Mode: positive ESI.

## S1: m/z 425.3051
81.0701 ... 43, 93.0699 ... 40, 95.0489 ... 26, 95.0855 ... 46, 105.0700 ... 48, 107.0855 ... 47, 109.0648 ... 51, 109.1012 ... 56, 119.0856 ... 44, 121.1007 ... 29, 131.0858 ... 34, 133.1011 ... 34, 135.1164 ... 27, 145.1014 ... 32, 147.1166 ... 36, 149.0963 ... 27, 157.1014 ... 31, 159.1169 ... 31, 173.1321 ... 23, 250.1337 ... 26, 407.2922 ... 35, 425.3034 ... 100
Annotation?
Composition C28H41O3+; not identified further. tR 670 s.
Annotated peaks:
  81.0701 C6H9+
  93.0699 C7H9+
  95.0489 C6H7O+
  95.0855 C7H11+
  105.0700 C8H9+
  107.0855 C8H11+
  109.0648 C7H9O+
  109.1012 C8H13+
  119.0856 C9H11+
  131.0858 C10H11+
  135.1164 C10H15+
  145.1014 C11H13+
  147.1166 C11H15+
  149.0963 C10H13O+
  157.1014 C12H13+
  159.1169 C12H15+
  173.1321 C13H17+
  425.3034 C28H41O3+ precursor

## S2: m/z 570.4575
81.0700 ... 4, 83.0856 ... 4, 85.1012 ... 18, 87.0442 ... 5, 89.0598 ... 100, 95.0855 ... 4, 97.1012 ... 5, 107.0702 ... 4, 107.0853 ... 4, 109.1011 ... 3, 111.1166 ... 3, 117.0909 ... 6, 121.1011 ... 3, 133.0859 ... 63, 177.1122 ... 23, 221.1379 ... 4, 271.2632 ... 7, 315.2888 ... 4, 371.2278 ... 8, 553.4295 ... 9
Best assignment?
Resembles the [M+NH4]+ spectrum of Polidocanol (CCCCCCCCCCCCOCCOCCOCCOCCOCCOCCOCCOCCOCCO, m/z 600.4681); the precursor differs by -CH2O. Formula C29H60O9, [M+NH4]+. The link is tentative. tR 666 s.
Annotated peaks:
  83.0856 C6H11+
  85.1012 C6H13+
  87.0442 C4H7O2+
  89.0598 C4H9O2+
  97.1012 C7H13+
  107.0702 C4H11O3+
  111.1166 C8H15+
  117.0909 C6H13O2+
  177.1122 C8H17O4+
  221.1379 C10H21O5+
  271.2632 C17H35O2+
  371.2278 C16H35O9+
  553.4295 C29H61O9+

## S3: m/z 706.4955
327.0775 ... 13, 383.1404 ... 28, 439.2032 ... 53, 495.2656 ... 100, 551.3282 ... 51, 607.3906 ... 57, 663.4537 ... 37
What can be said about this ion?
Unassigned. tR 672 s.

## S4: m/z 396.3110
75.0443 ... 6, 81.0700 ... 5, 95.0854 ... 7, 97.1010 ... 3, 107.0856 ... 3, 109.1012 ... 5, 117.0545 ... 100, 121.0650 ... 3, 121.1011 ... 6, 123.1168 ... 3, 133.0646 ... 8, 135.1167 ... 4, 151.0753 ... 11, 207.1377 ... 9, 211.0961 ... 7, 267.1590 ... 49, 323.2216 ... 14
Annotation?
Composition C23H42NO4+; not identified further. tR 676 s.
Annotated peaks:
  75.0443 C3H7O2+
  81.0700 C6H9+
  95.0854 C7H11+
  109.1012 C8H13+
  117.0545 C5H9O3+
  133.0646 C9H9O+
  135.1167 C10H15+
  151.0753 C9H11O2+
  207.1377 C13H19O2+
  211.0961 C11H15O4+
  267.1590 C15H23O4+
  323.2216 C19H31O4+

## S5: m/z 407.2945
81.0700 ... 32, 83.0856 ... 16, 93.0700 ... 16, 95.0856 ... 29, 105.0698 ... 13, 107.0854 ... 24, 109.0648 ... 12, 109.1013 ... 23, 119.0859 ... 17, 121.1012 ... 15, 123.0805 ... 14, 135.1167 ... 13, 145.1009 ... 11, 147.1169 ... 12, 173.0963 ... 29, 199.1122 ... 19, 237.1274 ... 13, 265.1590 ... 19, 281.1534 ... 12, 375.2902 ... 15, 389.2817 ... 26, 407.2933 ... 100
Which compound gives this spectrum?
Tentative composition C28H39O2+. tR 672 s.
Annotated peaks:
  81.0700 C6H9+
  83.0856 C6H11+
  93.0700 C7H9+
  95.0856 C7H11+
  105.0698 C8H9+
  107.0854 C8H11+
  109.0648 C7H9O+
  109.1013 C8H13+
  119.0859 C9H11+
  123.0805 C8H11O+
  135.1167 C10H15+
  145.1009 C11H13+
  147.1169 C11H15+
  173.0963 C12H13O+
  199.1122 C14H15O+
  237.1274 C17H17O+
  265.1590 C19H21O+
  281.1534 C19H21O2+
  407.2933 C28H39O2+ precursor

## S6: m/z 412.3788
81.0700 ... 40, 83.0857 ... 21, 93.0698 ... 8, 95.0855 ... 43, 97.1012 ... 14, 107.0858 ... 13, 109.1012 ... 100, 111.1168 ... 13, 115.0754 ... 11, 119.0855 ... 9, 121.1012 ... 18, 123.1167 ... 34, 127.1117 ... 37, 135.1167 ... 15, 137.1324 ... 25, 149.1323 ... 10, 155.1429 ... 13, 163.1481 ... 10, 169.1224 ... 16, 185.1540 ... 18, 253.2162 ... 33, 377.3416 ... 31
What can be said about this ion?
Likely formula C25H46O3 ([M+NH4]+, ion C25H50NO3+). tR 690 s.
Annotated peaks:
  81.0700 C6H9+
  83.0857 C6H11+
  93.0698 C7H9+
  95.0855 C7H11+
  97.1012 C7H13+
  107.0858 C8H11+
  109.1012 C8H13+
  111.1168 C8H15+
  115.0754 C6H11O2+
  119.0855 C9H11+
  123.1167 C9H15+
  127.1117 C8H15O+
  135.1167 C10H15+
  137.1324 C10H17+
  149.1323 C11H17+
  155.1429 C10H19O+
  163.1481 C12H19+
  169.1224 C10H17O2+
  185.1540 C11H21O2+
  253.2162 C16H29O2+
  377.3416 C25H45O2+

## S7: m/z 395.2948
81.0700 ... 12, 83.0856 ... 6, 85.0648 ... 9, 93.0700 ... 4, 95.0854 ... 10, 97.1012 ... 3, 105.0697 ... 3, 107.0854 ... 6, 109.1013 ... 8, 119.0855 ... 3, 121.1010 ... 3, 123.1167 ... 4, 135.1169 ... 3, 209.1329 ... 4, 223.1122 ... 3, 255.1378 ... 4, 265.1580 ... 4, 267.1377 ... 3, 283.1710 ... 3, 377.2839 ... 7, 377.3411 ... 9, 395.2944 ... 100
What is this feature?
Composition C27H39O2+; not identified further. tR 684 s.
Chance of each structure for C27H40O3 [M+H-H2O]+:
  CC(C)CCCC(C)C1CCC2(O)C3=CC(=O)C4=CC(=O)CCC4(C)C3CCC12C: 0.18
  CC(C)CCCC(C)C1CC(=O)C2=C3C(=O)CC4CC(=O)CCC4(C)C3CCC21C: 0.04
  not listed: 0.78
Annotated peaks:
  81.0700 C6H9+
  83.0856 C6H11+
  85.0648 C5H9O+
  93.0700 C7H9+
  95.0854 C7H11+
  97.1012 C7H13+
  105.0697 C8H9+
  107.0854 C8H11+
  109.1013 C8H13+
  119.0855 C9H11+
  123.1167 C9H15+
  135.1169 C10H15+
  209.1329 C16H17+
  223.1122 C16H15O+
  255.1378 C17H19O2+
  265.1580 C19H21O+
  267.1377 C18H19O2+
  377.2839 C27H37O+
  395.2944 C27H39O2+ precursor

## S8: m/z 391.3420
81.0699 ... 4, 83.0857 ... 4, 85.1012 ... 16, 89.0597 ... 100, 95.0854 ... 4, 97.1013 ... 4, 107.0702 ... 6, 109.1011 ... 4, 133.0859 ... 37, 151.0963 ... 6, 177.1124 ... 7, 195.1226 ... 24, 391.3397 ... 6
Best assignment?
Composition C22H47O5+; not identified further. Class: Organooxygen compounds. tR 682 s.
Annotated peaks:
  81.0699 C6H9+
  85.1012 C6H13+
  95.0854 C7H11+
  107.0702 C4H11O3+
  109.1011 C8H13+
  151.0963 C6H15O4+
  195.1226 C8H19O5+
  391.3397 C22H47O5+ precursor

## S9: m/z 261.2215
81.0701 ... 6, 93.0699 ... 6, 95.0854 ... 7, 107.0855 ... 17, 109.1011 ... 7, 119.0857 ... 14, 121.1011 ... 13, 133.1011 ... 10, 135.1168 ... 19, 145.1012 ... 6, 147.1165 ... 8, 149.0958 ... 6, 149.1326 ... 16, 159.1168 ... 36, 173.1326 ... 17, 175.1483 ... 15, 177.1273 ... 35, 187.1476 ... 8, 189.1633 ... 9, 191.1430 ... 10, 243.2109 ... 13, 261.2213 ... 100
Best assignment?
Composition C18H29O+; not identified further. Possibly formed in the source. tR 675 s.
Annotated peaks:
  81.0701 C6H9+
  93.0699 C7H9+
  95.0854 C7H11+
  107.0855 C8H11+
  109.1011 C8H13+
  119.0857 C9H11+
  135.1168 C10H15+
  145.1012 C11H13+
  147.1165 C11H15+
  149.0958 C10H13O+
  149.1326 C11H17+
  159.1168 C12H15+
  173.1326 C13H17+
  175.1483 C13H19+
  177.1273 C12H17O+
  187.1476 C14H19+
  189.1633 C14H21+
  191.1430 C13H19O+
  243.2109 C18H27+
  261.2213 C18H29O+ precursor

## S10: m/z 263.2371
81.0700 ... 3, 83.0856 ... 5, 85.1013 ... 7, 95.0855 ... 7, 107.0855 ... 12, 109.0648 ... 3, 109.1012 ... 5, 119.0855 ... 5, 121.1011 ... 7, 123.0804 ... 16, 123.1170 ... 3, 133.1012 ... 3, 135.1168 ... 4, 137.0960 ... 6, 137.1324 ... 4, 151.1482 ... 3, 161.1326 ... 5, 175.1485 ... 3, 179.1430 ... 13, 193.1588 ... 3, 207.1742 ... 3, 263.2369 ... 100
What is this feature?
Composition C18H31O+; not identified further. tR 674 s.
Annotated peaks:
  81.0700 C6H9+
  83.0856 C6H11+
  85.1013 C6H13+
  95.0855 C7H11+
  107.0855 C8H11+
  109.0648 C7H9O+
  109.1012 C8H13+
  119.0855 C9H11+
  123.0804 C8H11O+
  123.1170 C9H15+
  135.1168 C10H15+
  137.0960 C9H13O+
  137.1324 C10H17+
  151.1482 C11H19+
  161.1326 C12H17+
  175.1485 C13H19+
  179.1430 C12H19O+
  193.1588 C13H21O+
  207.1742 C14H23O+
  263.2369 C18H31O+ precursor

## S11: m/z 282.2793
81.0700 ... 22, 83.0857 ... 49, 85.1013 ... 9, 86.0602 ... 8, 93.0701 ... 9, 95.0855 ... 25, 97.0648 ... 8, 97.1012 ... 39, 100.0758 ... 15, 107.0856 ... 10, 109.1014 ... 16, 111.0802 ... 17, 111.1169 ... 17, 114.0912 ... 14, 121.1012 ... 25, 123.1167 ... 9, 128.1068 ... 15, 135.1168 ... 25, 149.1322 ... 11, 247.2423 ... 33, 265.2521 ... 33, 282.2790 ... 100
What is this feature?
Level 3: C18H35NO | [M+H]+ | FA 18:1 amide or isomer. Double-bond position and branching are not determined. tR 676 s.
Annotated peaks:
  81.0700 C6H9+
  83.0857 C6H11+
  85.1013 C6H13+
  86.0602 C4H8NO+
  93.0701 C7H9+
  95.0855 C7H11+
  97.0648 C6H9O+
  97.1012 C7H13+
  100.0758 C5H10NO+
  107.0856 C8H11+
  109.1014 C8H13+
  111.0802 C7H11O+
  111.1169 C8H15+
  114.0912 C6H12NO+
  123.1167 C9H15+
  128.1068 C7H14NO+
  135.1168 C10H15+
  149.1322 C11H17+
  247.2423 C18H31+
  265.2521 C18H33O+
  282.2790 C18H36NO+ precursor

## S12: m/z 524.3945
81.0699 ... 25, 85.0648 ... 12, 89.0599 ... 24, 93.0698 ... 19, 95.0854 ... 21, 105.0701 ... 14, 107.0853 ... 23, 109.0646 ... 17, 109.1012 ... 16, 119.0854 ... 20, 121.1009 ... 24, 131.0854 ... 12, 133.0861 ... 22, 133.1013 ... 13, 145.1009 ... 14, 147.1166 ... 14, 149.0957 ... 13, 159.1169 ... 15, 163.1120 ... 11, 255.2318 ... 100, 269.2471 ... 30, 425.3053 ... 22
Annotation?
Composition C30H54NO6+; not identified further. tR 670 s.
Annotated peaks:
  81.0699 C6H9+
  85.0648 C5H9O+
  93.0698 C7H9+
  95.0854 C7H11+
  105.0701 C8H9+
  107.0853 C8H11+
  109.0646 C7H9O+
  109.1012 C8H13+
  119.0854 C9H11+
  131.0854 C10H11+
  145.1009 C11H13+
  147.1166 C11H15+
  149.0957 C10H13O+
  159.1169 C12H15+
  163.1120 C11H15O+
  255.2318 C16H31O2+
  269.2471 C17H33O2+
  425.3053 C28H41O3+

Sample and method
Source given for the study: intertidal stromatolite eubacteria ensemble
Instrument: Q Exactive
Setting: stromatolite barrage pool
Method: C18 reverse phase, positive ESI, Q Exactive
Material: pool water (dissolved organic matter)
Site: S8
Title: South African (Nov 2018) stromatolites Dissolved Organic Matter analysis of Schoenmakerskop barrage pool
